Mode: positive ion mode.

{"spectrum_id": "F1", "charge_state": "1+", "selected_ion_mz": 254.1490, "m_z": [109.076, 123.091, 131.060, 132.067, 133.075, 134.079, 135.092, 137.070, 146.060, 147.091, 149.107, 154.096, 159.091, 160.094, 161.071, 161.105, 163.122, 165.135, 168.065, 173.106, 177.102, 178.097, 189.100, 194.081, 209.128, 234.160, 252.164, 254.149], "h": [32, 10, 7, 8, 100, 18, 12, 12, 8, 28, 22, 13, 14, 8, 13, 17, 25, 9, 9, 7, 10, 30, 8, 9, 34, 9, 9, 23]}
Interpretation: Ion formula probably C12H20N3O3+. Another ion of the same compound would help confirm this. Confidence 0.84. Retention 62 s.
Peaks:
m/z 109.076 C6H9N2+
m/z 123.091 C7H11N2+
m/z 131.060 C8H7N2+
m/z 133.075 C8H9N2+
m/z 137.070 C7H9N2O+
m/z 146.060 C9H8NO+
m/z 149.107 C9H13N2+
m/z 154.096 C7H12N3O+
m/z 159.091 C10H11N2+ (loss of C2H9NO3)
m/z 161.071 C9H9N2O+ (loss of C3H11NO2)
m/z 161.105 C10H13N2+ (loss of C2H7NO3)
m/z 163.122 C10H15N2+ (loss of C2H5NO3)
m/z 168.065 C8H10NO3+ (loss of C4H10N2)
m/z 173.106 C11H13N2+ (loss of CH7NO3)
m/z 177.102 C10H13N2O+ (loss of C2H7NO2)
m/z 178.097 C9H12N3O+ (loss of C3H8O2)
m/z 189.100 C11H13N2O+ (loss of CH7NO2)
m/z 194.081 C10H12NO3+ (loss of C2H8N2)
m/z 209.128 C11H17N2O2+ (loss of CH3NO)
m/z 254.149 C12H20N3O3+ precursor

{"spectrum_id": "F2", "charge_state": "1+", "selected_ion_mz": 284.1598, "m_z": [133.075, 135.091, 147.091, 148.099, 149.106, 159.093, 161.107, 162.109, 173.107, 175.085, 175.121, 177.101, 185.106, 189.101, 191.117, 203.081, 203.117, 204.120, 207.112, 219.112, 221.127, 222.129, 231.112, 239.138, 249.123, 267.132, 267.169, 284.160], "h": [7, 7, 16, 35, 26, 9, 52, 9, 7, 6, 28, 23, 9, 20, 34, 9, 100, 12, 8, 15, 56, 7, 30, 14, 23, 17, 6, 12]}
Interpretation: Ion formula C13H22N3O4+; adduct and structure open. Confidence 0.91. Retention 45 s.
Peaks:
m/z 133.075 C8H9N2+
m/z 149.106 C9H13N2+
m/z 161.107 C10H13N2+
m/z 173.107 C11H13N2+
m/z 175.085 C10H11N2O+
m/z 175.121 C11H15N2+
m/z 177.101 C10H13N2O+
m/z 185.106 C12H13N2+ (loss of CH9NO4)
m/z 189.101 C11H13N2O+ (loss of C2H9NO3)
m/z 191.117 C11H15N2O+ (loss of C2H7NO3)
m/z 203.081 C11H11N2O2+ (loss of C2H11NO2)
m/z 203.117 C12H15N2O+ (loss of CH7NO3)
m/z 207.112 C11H15N2O2+ (loss of C2H7NO2)
m/z 219.112 C12H15N2O2+ (loss of CH7NO2)
m/z 221.127 C12H17N2O2+ (loss of CH5NO2)
m/z 231.112 C13H15N2O2+ (loss of 2 H2O + NH3)
m/z 239.138 C12H19N2O3+ (loss of CH3NO)
m/z 249.123 C13H17N2O3+ (loss of H2O + NH3)
m/z 267.132 C13H19N2O4+ (loss of NH3)
m/z 284.160 C13H22N3O4+ precursor

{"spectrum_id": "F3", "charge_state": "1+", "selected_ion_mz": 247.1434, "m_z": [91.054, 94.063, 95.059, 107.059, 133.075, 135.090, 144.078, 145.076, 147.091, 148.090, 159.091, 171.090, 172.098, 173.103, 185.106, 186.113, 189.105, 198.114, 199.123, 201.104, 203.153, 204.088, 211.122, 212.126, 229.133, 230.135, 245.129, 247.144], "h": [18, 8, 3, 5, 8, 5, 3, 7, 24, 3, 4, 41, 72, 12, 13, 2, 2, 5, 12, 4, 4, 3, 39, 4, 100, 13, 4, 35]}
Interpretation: Ion formula C14H19N2O2+; adduct and structure open. Confidence 0.99. Retention 77 s.
Peaks:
m/z 91.054 C7H7+
m/z 107.059 C6H7N2+
m/z 133.075 C8H9N2+
m/z 145.076 C9H9N2+
m/z 159.091 C10H11N2+ (loss of C4H8O2)
m/z 171.090 C11H11N2+ (loss of C3H8O2)
m/z 185.106 C12H13N2+ (loss of C2H6O2)
m/z 199.123 C13H15N2+ (loss of CH4O2)
m/z 211.122 C14H15N2+ (loss of 2 H2O)
m/z 229.133 C14H17N2O+ (loss of H2O)
m/z 247.144 C14H19N2O2+ precursor

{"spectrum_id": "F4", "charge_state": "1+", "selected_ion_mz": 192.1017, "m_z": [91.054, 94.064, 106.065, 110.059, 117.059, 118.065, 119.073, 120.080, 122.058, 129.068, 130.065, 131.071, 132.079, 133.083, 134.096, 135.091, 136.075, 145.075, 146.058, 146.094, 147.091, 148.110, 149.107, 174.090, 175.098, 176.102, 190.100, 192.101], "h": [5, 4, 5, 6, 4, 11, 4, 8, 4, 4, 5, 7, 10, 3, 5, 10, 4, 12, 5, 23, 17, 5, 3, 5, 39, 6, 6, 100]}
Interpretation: Ion formula C11H14NO2+; adduct and structure open. Confidence 0.98. Retention 46 s.
Peaks:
m/z 91.054 C7H7+
m/z 94.064 C6H8N+ (loss of C5H6O2)
m/z 106.065 C7H8N+ (loss of C4H6O2)
m/z 110.059 C6H8NO+ (loss of C5H6O)
m/z 118.065 C8H8N+ (loss of C3H6O2)
m/z 120.080 C8H10N+ (loss of C3H4O2)
m/z 122.058 C7H8NO+ (loss of C4H6O)
m/z 129.068 C10H9+ (loss of CH5NO2)
m/z 130.065 C9H8N+ (loss of C2H6O2)
m/z 132.079 C9H10N+ (loss of C2H4O2)
m/z 134.096 C9H12N+ (loss of C2H2O2)
m/z 136.075 C8H10NO+ (loss of C3H4O)
m/z 146.058 C9H8NO+ (loss of C2H6O)
m/z 146.094 C10H12N+ (loss of CH2O2)
m/z 148.110 C10H14N+ (loss of CO2)
m/z 174.090 C11H12NO+ (loss of H2O)
m/z 192.101 C11H14NO2+ precursor

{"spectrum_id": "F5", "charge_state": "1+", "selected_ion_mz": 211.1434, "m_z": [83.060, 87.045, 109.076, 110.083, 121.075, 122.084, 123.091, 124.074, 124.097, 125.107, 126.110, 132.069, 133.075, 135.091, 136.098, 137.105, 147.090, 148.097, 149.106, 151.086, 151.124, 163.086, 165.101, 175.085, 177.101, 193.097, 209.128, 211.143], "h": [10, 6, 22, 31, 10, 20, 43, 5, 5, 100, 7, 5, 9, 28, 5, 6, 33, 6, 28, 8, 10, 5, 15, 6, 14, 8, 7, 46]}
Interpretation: Likely formula C11H18N2O2 ([M+H]+, ion C11H19N2O2+). Confidence 0.92. Retention 48 s.
Peaks:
m/z 83.060 C4H7N2+
m/z 87.045 C4H7O2+
m/z 109.076 C6H9N2+
m/z 121.075 C7H9N2+ (loss of C4H10O2)
m/z 123.091 C7H11N2+ (loss of C4H8O2)
m/z 124.074 C7H10NO+ (loss of C4H9NO)
m/z 125.107 C7H13N2+ (loss of C4H6O2)
m/z 133.075 C8H9N2+ (loss of C3H10O2)
m/z 137.105 C8H13N2+ (loss of C3H6O2)
m/z 149.106 C9H13N2+ (loss of C2H6O2)
m/z 151.086 C8H11N2O+ (loss of C3H8O)
m/z 163.086 C9H11N2O+ (loss of C2H8O)
m/z 165.101 C9H13N2O+ (loss of C2H6O)
m/z 177.101 C10H13N2O+ (loss of CH6O)
m/z 211.143 C11H19N2O2+ precursor

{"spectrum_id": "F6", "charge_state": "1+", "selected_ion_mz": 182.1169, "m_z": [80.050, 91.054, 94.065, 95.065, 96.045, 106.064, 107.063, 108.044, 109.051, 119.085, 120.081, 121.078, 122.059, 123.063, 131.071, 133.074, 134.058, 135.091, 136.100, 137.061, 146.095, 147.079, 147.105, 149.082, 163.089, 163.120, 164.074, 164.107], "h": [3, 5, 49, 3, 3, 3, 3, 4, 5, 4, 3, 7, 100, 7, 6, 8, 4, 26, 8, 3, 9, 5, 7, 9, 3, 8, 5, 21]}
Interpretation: Likely formula C10H15NO2 ([M+H]+, ion C10H16NO2+). Confidence 0.95. Retention 71 s.
Peaks:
m/z 91.054 C7H7+ (loss of C3H9NO2)
m/z 94.065 C6H8N+ (loss of C4H8O2)
m/z 108.044 C6H6NO+ (loss of C4H10O)
m/z 122.059 C7H8NO+ (loss of C3H8O)
m/z 146.095 C10H12N+ (loss of 2 H2O)
m/z 164.107 C10H14NO+ (loss of H2O)

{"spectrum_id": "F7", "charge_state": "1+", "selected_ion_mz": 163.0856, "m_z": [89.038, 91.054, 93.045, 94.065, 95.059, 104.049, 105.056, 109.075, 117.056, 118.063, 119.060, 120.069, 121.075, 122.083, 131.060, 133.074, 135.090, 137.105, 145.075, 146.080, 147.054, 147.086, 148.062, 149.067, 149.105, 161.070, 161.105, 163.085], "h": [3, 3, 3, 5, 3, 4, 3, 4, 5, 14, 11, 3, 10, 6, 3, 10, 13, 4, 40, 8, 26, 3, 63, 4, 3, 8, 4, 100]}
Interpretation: Likely formula C9H10N2O ([M+H]+, ion C9H11N2O+). Confidence 0.95. Retention 47 s.
Peaks:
m/z 89.038 C7H5+ (loss of C2H6N2O)
m/z 91.054 C7H7+ (loss of C2H4N2O)
m/z 93.045 C5H5N2+ (loss of C4H6O)
m/z 94.065 C6H8N+ (loss of C3H3NO)
m/z 95.059 C5H7N2+ (loss of C4H4O)
m/z 104.049 C7H6N+ (loss of C2H5NO)
m/z 109.075 C6H9N2+ (loss of C3H2O)
m/z 118.063 C8H8N+ (loss of CH3NO)
m/z 119.060 C7H7N2+ (loss of C2H4O)
m/z 121.075 C7H9N2+ (loss of C2H2O)
m/z 131.060 C8H7N2+ (loss of CH4O)
m/z 133.074 C8H9N2+ (loss of CH2O)
m/z 145.075 C9H9N2+ (loss of H2O)
m/z 147.054 C8H7N2O+ (loss of CH4)
m/z 163.085 C9H11N2O+ precursor

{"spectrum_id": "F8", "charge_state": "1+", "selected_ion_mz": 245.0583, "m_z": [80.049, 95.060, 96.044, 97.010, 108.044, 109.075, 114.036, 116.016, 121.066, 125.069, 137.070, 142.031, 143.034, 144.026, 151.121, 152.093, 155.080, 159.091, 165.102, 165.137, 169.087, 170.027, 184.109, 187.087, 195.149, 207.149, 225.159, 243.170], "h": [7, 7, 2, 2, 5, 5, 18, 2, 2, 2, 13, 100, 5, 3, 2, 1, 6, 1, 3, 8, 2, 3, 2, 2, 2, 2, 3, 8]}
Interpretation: Likely formula C9H12N2O4S ([M+H]+, ion C9H13N2O4S+). Class: Carboxylic acids and derivatives. Confidence 0.96. Retention 58 s.
Peaks:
m/z 80.049 C5H6N+
m/z 95.060 C5H7N2+
m/z 108.044 C6H6NO+
m/z 109.075 C6H9N2+
m/z 114.036 C5H8NS+
m/z 137.070 C7H9N2O+
m/z 142.031 C6H8NOS+
m/z 155.080 C7H11N2O2+ (loss of C2H2O2S)

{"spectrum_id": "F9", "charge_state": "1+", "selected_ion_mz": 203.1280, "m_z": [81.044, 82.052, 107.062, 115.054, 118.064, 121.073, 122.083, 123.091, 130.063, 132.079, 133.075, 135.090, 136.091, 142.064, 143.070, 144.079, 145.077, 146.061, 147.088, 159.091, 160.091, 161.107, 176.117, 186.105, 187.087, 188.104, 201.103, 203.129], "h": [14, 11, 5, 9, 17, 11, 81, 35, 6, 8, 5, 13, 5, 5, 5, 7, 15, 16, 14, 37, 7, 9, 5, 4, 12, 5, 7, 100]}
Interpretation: Likely formula C11H14N4 ([M+H]+, ion C11H15N4+). Confidence 0.96. Retention 59 s.
Peaks:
m/z 81.044 C4H5N2+
m/z 115.054 C9H7+ (loss of C2H8N4)
m/z 118.064 C8H8N+ (loss of C3H7N3)
m/z 123.091 C7H11N2+ (loss of C4H4N2)
m/z 130.063 C9H8N+ (loss of C2H7N3)
m/z 132.079 C9H10N+ (loss of C2H5N3)
m/z 133.075 C8H9N2+ (loss of C3H6N2)
m/z 142.064 C10H8N+ (loss of CH7N3)
m/z 144.079 C10H10N+ (loss of CH5N3)
m/z 145.077 C9H9N2+ (loss of C2H6N2)
m/z 159.091 C10H11N2+ (loss of CH4N2)
m/z 161.107 C10H13N2+ (loss of CH2N2)
m/z 176.117 C10H14N3+ (loss of HCN)
m/z 203.129 C11H15N4+ precursor

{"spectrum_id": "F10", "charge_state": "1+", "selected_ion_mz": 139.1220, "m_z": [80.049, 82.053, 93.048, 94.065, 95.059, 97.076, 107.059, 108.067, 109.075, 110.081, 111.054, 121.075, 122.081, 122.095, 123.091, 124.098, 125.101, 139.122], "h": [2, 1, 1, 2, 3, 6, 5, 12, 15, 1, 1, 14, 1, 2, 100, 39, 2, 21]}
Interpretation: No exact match. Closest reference: Diethylmethyl pyrazine, CCc1ncc(C)nc1CC ([M+H]+ 151.1230), shifted by -12.0000 (-C). (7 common, 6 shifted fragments) Ion C8H15N2+, neutral C8H14N2. The link is tentative. Retention 45 s.
Peaks:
m/z 80.049 C5H6N+ (loss of C3H9N)
m/z 94.065 C6H8N+ (loss of C2H7N)
m/z 95.059 C5H7N2+ (loss of C3H8)
m/z 97.076 C5H9N2+ (loss of C3H6)
m/z 109.075 C6H9N2+ (loss of C2H6)
m/z 122.095 C8H12N+ (loss of NH3)
m/z 123.091 C7H11N2+ (loss of CH4)
m/z 139.122 C8H15N2+ precursor

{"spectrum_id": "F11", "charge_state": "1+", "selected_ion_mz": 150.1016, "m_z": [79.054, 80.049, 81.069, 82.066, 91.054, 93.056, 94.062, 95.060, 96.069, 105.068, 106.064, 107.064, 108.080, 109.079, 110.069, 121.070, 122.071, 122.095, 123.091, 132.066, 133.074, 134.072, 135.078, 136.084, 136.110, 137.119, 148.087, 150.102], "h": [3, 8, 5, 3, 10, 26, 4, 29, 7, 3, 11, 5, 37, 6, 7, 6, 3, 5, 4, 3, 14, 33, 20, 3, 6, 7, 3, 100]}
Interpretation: Ion formula C8H12N3+; adduct and structure open. Confidence 0.99. Retention 74 s.
Peaks:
m/z 79.054 C6H7+ (loss of C2H5N3)
m/z 80.049 C5H6N+ (loss of C3H6N2)
m/z 81.069 C6H9+ (loss of C2H3N3)
m/z 82.066 C5H8N+ (loss of C3H4N2)
m/z 91.054 C7H7+ (loss of CH5N3)
m/z 95.060 C5H7N2+ (loss of C3H5N)
m/z 106.064 C7H8N+ (loss of CH4N2)
m/z 108.080 C7H10N+ (loss of CH2N2)
m/z 110.069 C5H8N3+ (loss of C3H4)
m/z 122.071 C6H8N3+ (loss of C2H4)
m/z 123.091 C7H11N2+ (loss of HCN)
m/z 133.074 C8H9N2+ (loss of NH3)
m/z 134.072 C7H8N3+ (loss of CH4)
m/z 150.102 C8H12N3+ precursor

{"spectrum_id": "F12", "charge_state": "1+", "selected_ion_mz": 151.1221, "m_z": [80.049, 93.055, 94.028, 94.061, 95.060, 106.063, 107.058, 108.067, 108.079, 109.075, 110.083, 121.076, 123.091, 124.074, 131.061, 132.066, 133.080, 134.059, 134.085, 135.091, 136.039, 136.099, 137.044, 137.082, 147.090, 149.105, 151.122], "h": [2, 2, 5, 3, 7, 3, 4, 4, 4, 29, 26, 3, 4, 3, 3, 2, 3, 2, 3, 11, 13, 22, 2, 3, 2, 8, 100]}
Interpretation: Likely formula C9H14N2 ([M+H]+, ion C9H15N2+). Confidence 0.91. Retention 49 s.
Peaks:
m/z 80.049 C5H6N+ (loss of C4H9N)
m/z 95.060 C5H7N2+ (loss of C4H8)
m/z 106.063 C7H8N+ (loss of C2H7N)
m/z 108.079 C7H10N+ (loss of C2H5N)
m/z 109.075 C6H9N2+ (loss of C3H6)
m/z 121.076 C7H9N2+ (loss of C2H6)
m/z 123.091 C7H11N2+ (loss of C2H4)
m/z 151.122 C9H15N2+ precursor

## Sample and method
Species: Solanum tuberosum
Mass spectrometer: maXis
Preparation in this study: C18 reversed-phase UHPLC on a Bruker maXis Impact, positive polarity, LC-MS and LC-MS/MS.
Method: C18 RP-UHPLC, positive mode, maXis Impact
Data set: Food potato 2018
Repository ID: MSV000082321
